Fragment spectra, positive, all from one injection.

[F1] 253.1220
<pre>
105.033:6 C7H5O+
105.072:2
123.044:1
129.065:3
131.085:10 C10H11+
133.060:1
141.054:2
157.066:3 C11H9O+ (C6H8O lost)
175.076:8 C11H11O2+ (C6H6 lost)
179.145:1
183.058:1
193.101:2 C15H13+ (C2H4O2 lost)
197.118:5
207.119:5 C16H15+ (CH2O2 lost)
211.148:2
212.030:1
217.096:2
217.115:2
217.194:2
235.112:33 C17H15O+ (H2O lost)
235.161:1
235.201:2
253.123:100 C17H17O2+ precursor
</pre>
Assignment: C17H17O2+; most likely C17H16O2 as [M+H]+. No structure assigned. Eluted at 20.4 min.
Candidates for C17H16O2 [M+H]+, with the chance of each: 2-methyl-1,4-diphenylbutane-1,4-dione, CC(CC(=O)c1ccccc1)C(=O)c1ccccc1: 0.07 | 1,5-diphenylpentane-1,5-dione, O=C(CCCC(=O)c1ccccc1)c1ccccc1: 0.04 | not listed: 0.89

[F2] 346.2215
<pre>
55.022:4
69.070:4
113.060:100 C6H9O2+
141.090:99 C8H13O2+
199.134:5 C11H19O3+
305.229:6
</pre>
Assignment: C17H32NO6+; most likely C17H28O6 as [M+NH4]+. No structure assigned. Eluted at 21.0 min.

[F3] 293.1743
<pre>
153.055:4 C8H9O3+
181.050:12 C9H9O4+
209.116:18 C12H17O3+ (C5H8O lost)
219.100:7 C13H15O3+ (C4H10O lost)
237.113:100 C13H17O4+ (C4H8 lost)
257.183:4
275.167:3
275.204:15
</pre>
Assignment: Ion formula probably C17H25O4+. Eluted at 20.7 min.

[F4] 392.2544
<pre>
207.108:5
224.143:3
290.184:4
307.204:3
308.196:100 C16H26N3O3+ (C5H8O lost)
351.185:8
374.241:83 C21H32N3O3+ (H2O lost)
392.253:93 C21H34N3O4+ precursor
</pre>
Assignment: C21H34N3O4+; most likely C21H33N3O4 as [M+H]+. No structure assigned. Likely class: Benzene and substituted derivatives. Eluted at 20.3 min.
Candidates for C21H33N3O4 [M+H]+, with the chance of each: CC(C)(C)C(=O)Nc1cc(NC(=O)C(C)(C)C)c(O)c(NC(=O)C(C)(C)C)c1 (in silico): 0.04 | CC(C)CC(=O)Nc1cc(NC(=O)CC(C)C)c(O)c(NC(=O)CC(C)C)c1 (in silico): 0.04 | CCCCC(=O)Nc1cc(NC(=O)CCCC)c(O)c(NC(=O)CCCC)c1 (in silico): 0.03 | not listed: 0.89

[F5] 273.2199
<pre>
119.083:3
129.056:6
133.102:5 C10H13+
143.956:4
145.098:4
147.073:5
147.108:8
157.098:2
159.119:6 C12H15+
161.126:7
161.137:4
173.132:7 C13H17+
185.127:7
185.152:3
187.157:3
189.162:3 C14H21+ (C5H8O lost)
190.984:9
199.153:13
215.180:17 C16H23+ (C3H6O lost)
217.201:3
227.143:5
227.183:3
237.165:3
245.232:3
255.176:9
255.212:51 C19H27+ (H2O lost)
255.241:4
273.222:100 C19H29O+ precursor
</pre>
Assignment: The ion is C19H29O+. Eluted at 21.1 min.

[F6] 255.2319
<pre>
57.074:12
81.074:10
97.102:12 C7H13+
105.037:8
109.100:13 C8H13+
123.115:10
125.097:25 C8H13O+
135.076:16
135.118:42 C10H15+
139.117:8
149.128:22
153.125:12
163.146:15
167.040:9
167.144:14 C11H19O+ (C5H12O lost)
177.083:11
181.116:8
195.137:74
209.194:10
211.141:15
219.175:10
219.209:75 C16H27+ (2 H2O lost)
223.136:8
237.030:8
237.126:25
237.191:33
237.221:100 C16H29O+ (H2O lost)
249.015:12
</pre>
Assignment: The ion is C16H31O2+. Eluted at 20.2 min.

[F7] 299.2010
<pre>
130.938:2
133.102:3
155.086:7 C12H11+
159.113:6
173.131:3
186.997:11
197.131:3
211.148:21 C16H19+ (C4H8O2 lost)
221.132:6 C17H17+ (C3H10O2 lost)
235.068:3
253.193:100 C19H25+ (CH2O2 lost)
263.168:3
263.193:5
267.011:6
281.044:5
281.060:2
281.192:14 C20H25O+ (H2O lost)
281.206:4
281.246:5
283.050:44
299.201:92 C20H27O2+ precursor
</pre>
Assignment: The ion is C20H27O2+. Eluted at 20.3 min.
Candidates, with the chance of each: CC(C)c1ccc2c(c1)CC1OC(=O)C3(C)CCCC2(C)C13 as [M+H]+: 0.07 | CC(C)c1ccc2c(c1)C(O)CC1C(C)(C(=O)O)CCCC21C as [M+H-H2O]+: 0.03 | not listed: 0.90

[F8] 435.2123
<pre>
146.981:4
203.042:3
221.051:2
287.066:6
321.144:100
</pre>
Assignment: C18H37NaO8P+; most likely C18H37O8P as [M+Na]+. No structure assigned. Likely class: Organic phosphoric acids and derivatives. Eluted at 21.0 min.
Candidates for C18H37O8P [M+Na]+, with the chance of each: bis(2-butoxyethyl) 2-(4-oxobutoxy)ethyl phosphate, CCCCOCCOP(=O)(OCCOCCCC)OCCOCCCC=O: 0.11 | CCCCOCCOP(=O)(OCCOCCCC)OCCOC(=O)CCC (in silico): 0.08 | CCCCOCCOP(=O)(OCCOCCCC)OCCOC(=O)C(C)C (in silico): 0.03 | not listed: 0.78

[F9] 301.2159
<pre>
135.117:1
159.081:1
163.151:2
175.065:1
187.110:27 C13H15O+
191.144:1
199.113:2 C14H15O+
199.143:1
201.129:3 C14H17O+
205.114:1
209.008:1
213.126:2 C15H17O+ (C5H12O lost)
217.129:1
231.094:2
241.157:1
241.193:2 C18H25+ (C2H4O2 lost)
243.136:2 C16H19O2+ (C4H10 lost)
245.154:1
255.213:3 C19H27+ (CH2O2 lost)
258.043:1
283.034:1
283.053:1
283.167:6
283.214:3
283.241:8
285.047:2
285.061:2
301.216:100 C20H29O2+ precursor
</pre>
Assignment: The ion is C20H29O2+. Eluted at 21.0 min.

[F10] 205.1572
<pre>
107.087:5 C8H11+ (C6H10O lost)
121.105:3
131.087:12 C10H11+ (C4H10O lost)
135.125:3
141.962:2
145.102:16 C11H13+ (C3H8O lost)
147.116:4
149.024:9
149.094:2
159.117:8 C12H15+ (C2H6O lost)
161.136:18
163.148:4
177.166:2
187.116:6
187.148:100 C14H19+ (H2O lost)
205.161:83 C14H21O+ precursor
</pre>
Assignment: The ion is C14H21O+. Eluted at 19.8 min.
Candidates for C14H20O [M+H]+, with the chance of each: 4-(8-tricyclo[5.2.1.02,6]decanylidene)butanal, O=CCCC=C1CC2CC1C1CCCC21: 0.10 | not listed: 0.90

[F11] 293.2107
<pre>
67.057:3
93.071:2
109.102:7 C8H13+
119.087:3 C9H11+
125.094:2
131.084:2
133.095:2
135.115:2
137.097:13 C9H13O+
139.115:2
145.100:3
147.116:3 C11H15+
149.096:2
151.113:2
153.097:2
159.112:2
163.117:2
171.102:13 C9H15O3+
173.135:3 C13H17+
183.113:4
185.126:2
223.130:7
229.195:3
239.178:4 C18H23+ (3 H2O lost)
247.211:3
257.194:10
275.203:74 C18H27O2+ (H2O lost)
293.212:100 C18H29O3+ precursor
</pre>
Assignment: The ion is C18H29O3+. Eluted at 19.5 min.

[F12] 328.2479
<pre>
67.055:4 C5H7+
107.086:4
109.103:4 C8H13+
121.103:3
125.093:3
125.108:4
137.094:14
145.102:5 C11H13+
147.119:5
149.094:4
149.138:4
155.107:10 C9H15O2+
165.090:6 C10H13O2+
169.125:5
171.105:8
177.148:3
181.123:5 C11H17O2+
183.112:5
223.136:7
229.196:5 C17H25+ (CH9NO4 lost)
229.210:4
239.178:6 C18H23+ (H11NO4 lost)
257.183:6
265.209:5
275.199:100 C18H27O2+ (2 H2O + NH3 lost)
282.996:3
293.211:92 C18H29O3+ (H2O + NH3 lost)
311.222:17 C18H31O4+ (NH3 lost)
</pre>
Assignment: The ion is C18H34NO4+. Eluted at 19.6 min.

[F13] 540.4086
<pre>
57.035:24 C3H5O+
59.052:6
81.068:2
99.082:27 C6H11O+
101.095:4 C6H13O+
115.074:9 C6H11O2+
117.090:8 C6H13O2+
157.122:100 C9H17O2+
159.142:3
175.132:7 C9H19O3+
215.163:23 C12H23O3+
233.174:3
262.083:2
273.208:7 C15H29O4+
291.210:4
301.137:15
309.219:3
331.267:3
523.366:12
523.391:16
</pre>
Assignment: C27H58NO9+; most likely C27H54O9 as [M+NH4]+. No structure assigned. Likely class: Organooxygen compounds. Eluted at 20.1 min.
Candidates for C27H54O9 [M+NH4]+, with the chance of each: C=CCOCC(C)OCC(C)OCC(C)OCC(C)OCC(C)OCC(C)OCC(C)OCC(C)O (in silico): 0.14 | C=CCOC(C)COC(C)COC(C)COC(C)COC(C)COC(C)COC(C)COC(C)CO (in silico): 0.09 | not listed: 0.77

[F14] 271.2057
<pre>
143.087:2
147.119:2
155.088:4
159.118:2
169.102:3
171.116:6 C13H15+
197.134:5 C15H17+ (C4H10O lost)
211.148:5 C16H19+ (C3H8O lost)
213.160:3
217.200:3
225.162:6 C17H21+ (C2H6O lost)
241.196:10 C18H25+ (CH2O lost)
243.178:2
243.208:4 C18H27+ (CO lost)
253.195:100 C19H25+ (H2O lost)
271.206:88 C19H27O+ precursor
</pre>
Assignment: The ion is C19H27O+. Eluted at 20.8 min.

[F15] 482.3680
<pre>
57.038:22
59.052:6
81.071:2
99.082:37 C6H11O+
101.096:4 C6H13O+
115.074:9 C6H11O2+
117.092:11 C6H13O2+
157.121:100 C9H17O2+
175.128:3
175.140:9
215.157:13
215.168:17
233.172:12
251.182:4 C19H23+
258.189:3
273.202:12
291.216:7 C15H31O5+
465.343:58 C24H49O8+ (NH3 lost)
465.358:9
</pre>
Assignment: C24H52NO8+; most likely C24H48O8 as [M+NH4]+. No structure assigned. Likely class: Organooxygen compounds. Eluted at 19.4 min.
Candidates for C24H48O8 [M+NH4]+, with the chance of each: C=CCOCC(C)OCC(C)OCC(C)OCC(C)OCC(C)OCC(C)OCC(C)O (in silico): 0.17 | C=CCOC(C)COC(C)COC(C)COC(C)COC(C)COC(C)COC(C)CO (in silico): 0.03 | not listed: 0.80

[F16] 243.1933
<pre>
71.085:5 C5H11+
81.072:10 C6H9+
83.087:4
95.084:4 C7H11+
97.105:3
105.032:4
109.100:8 C8H13+
121.104:3
123.119:13
135.122:8
137.090:4
137.127:4
141.099:3
143.960:4
147.115:5
151.112:3
155.081:3
161.135:8
169.094:5
179.179:25 C13H23+ (CH2O2 + H2O lost)
189.165:54 C14H21+ (3 H2O lost)
197.185:10
197.203:4
201.182:10
202.001:10
207.173:100 C14H23O+ (2 H2O lost)
225.147:6
225.185:55 C14H25O2+ (H2O lost)
</pre>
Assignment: C14H27O3+; most likely C14H26O3 as [M+H]+. No structure assigned. Eluted at 20.3 min.

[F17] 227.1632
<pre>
79.057:3
93.069:5 C7H9+
121.100:3
133.100:7 C10H13+ (C3H10O3 lost)
135.117:45 C10H15+ (C3H8O3 lost)
139.072:14
141.090:5 C8H13O2+ (C5H10O lost)
149.133:55 C11H17+ (C2H6O3 lost)
151.105:3
151.114:11
153.090:4 C9H13O2+ (C4H10O lost)
153.103:3
153.127:54 C10H17O+ (C3H6O2 lost)
159.118:3
165.163:3
177.127:44 C12H17O+ (CH6O2 lost)
180.973:3
181.157:13 C12H21O+ (CH2O2 lost)
191.177:6
195.133:12
195.147:7
209.154:100 C13H21O2+ (H2O lost)
227.165:28 C13H23O3+ precursor
</pre>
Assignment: The ion is C13H23O3+. Eluted at 19.7 min.

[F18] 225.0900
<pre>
105.034:1
165.069:13 C13H9+ (C2H4O2 lost)
197.096:68 C14H13O+ (CO lost)
225.091:100 C15H13O2+ precursor
</pre>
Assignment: The ion is C15H13O2+. Eluted at 20.0 min.
Candidates for C15H14O3 [M+H-H2O]+, with the chance of each: methyl 2-hydroxy-2,2-diphenylacetate, COC(=O)C(O)(c1ccccc1)c1ccccc1: 0.49 | not listed: 0.51

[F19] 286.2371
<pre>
86.097:44 C5H12N+
132.101:100 C6H14NO2+
189.126:3
198.127:14
219.171:26
226.137:12
240.232:44 C15H30NO+ (CH2O2 lost)
245.043:3
251.169:12
251.201:23 C16H27O2+ (H2O + NH3 lost)
268.236:27
269.216:23
</pre>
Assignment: C16H32NO3+; most likely C16H31NO3 as [M+H]+. No structure assigned. Likely class: Carboxylic acids and derivatives. Eluted at 20.4 min.
Candidates for C16H31NO3 [M+H]+, with the chance of each: Leu-C10:0, CCCCCCCCCC(=O)NC(CC(C)C)C(=O)O: 0.16 | 2-(decanoylamino)-3-methylpentanoic acid, CCCCCCCCCC(=O)NC(C(=O)O)C(C)CC (in silico): 0.07 | 2-(decanoylamino)hexanoic acid, CCCCCCCCCC(=O)NC(CCCC)C(=O)O: 0.06 | not listed: 0.71

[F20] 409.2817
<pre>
239.058:2
308.198:32 C16H26N3O3+
350.152:5
351.182:10
351.206:4
363.157:5
363.171:2
368.159:12
374.239:31
391.245:2
392.254:100 C21H34N3O4+ (NH3 lost)
409.278:4 C21H37N4O4+ precursor
</pre>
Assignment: The ion is C21H37N4O4+. Another ion of the same compound would help confirm this. Eluted at 20.3 min.

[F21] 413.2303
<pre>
60.059:5
105.034:22 C7H5O+
111.038:7
115.075:90 C6H11O2+
119.086:100 C9H11+
129.056:16 C6H9O3+
133.065:77 C9H9O+
135.080:22 C9H11O+
151.073:15
157.097:5
173.091:4
197.093:10 C7H18O4P+
215.106:8
245.104:9
261.114:4
273.092:8
279.127:64
289.083:10
325.217:7 C15H34O5P+ (C3H4O3 lost)
337.138:7
357.179:5
367.145:9
367.181:10
367.234:22
368.230:7
395.128:12
395.179:7
395.230:7
</pre>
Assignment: C18H38O8P+; most likely C18H37O8P as [M+H]+. No structure assigned. Likely class: Organic phosphoric acids and derivatives. Another ion of the same compound would help confirm this. Eluted at 21.0 min.

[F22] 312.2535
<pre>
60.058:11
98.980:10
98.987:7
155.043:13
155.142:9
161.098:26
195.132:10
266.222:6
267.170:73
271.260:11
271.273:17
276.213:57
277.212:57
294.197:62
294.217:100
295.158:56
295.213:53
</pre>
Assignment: Unassigned. Eluted at 20.8 min.

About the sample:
Instrument: TripleTOF 5600
Preparation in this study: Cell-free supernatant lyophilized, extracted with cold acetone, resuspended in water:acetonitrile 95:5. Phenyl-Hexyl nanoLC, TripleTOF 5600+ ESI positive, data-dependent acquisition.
Study design: Aspergillus sydowii was grown at optimal (1 M) and saturated (5.13 M) NaCl to study the metabolome under hypersaline stress. Culture supernatants were compared with their matching salt media controls without the fungus.
Sample metadata: treatment: 1 M NaCl (optimal); method: TripleTOF 5600+ positive, Phenyl-Hexyl nanoLC; run type: medium control; material: culture medium
Title: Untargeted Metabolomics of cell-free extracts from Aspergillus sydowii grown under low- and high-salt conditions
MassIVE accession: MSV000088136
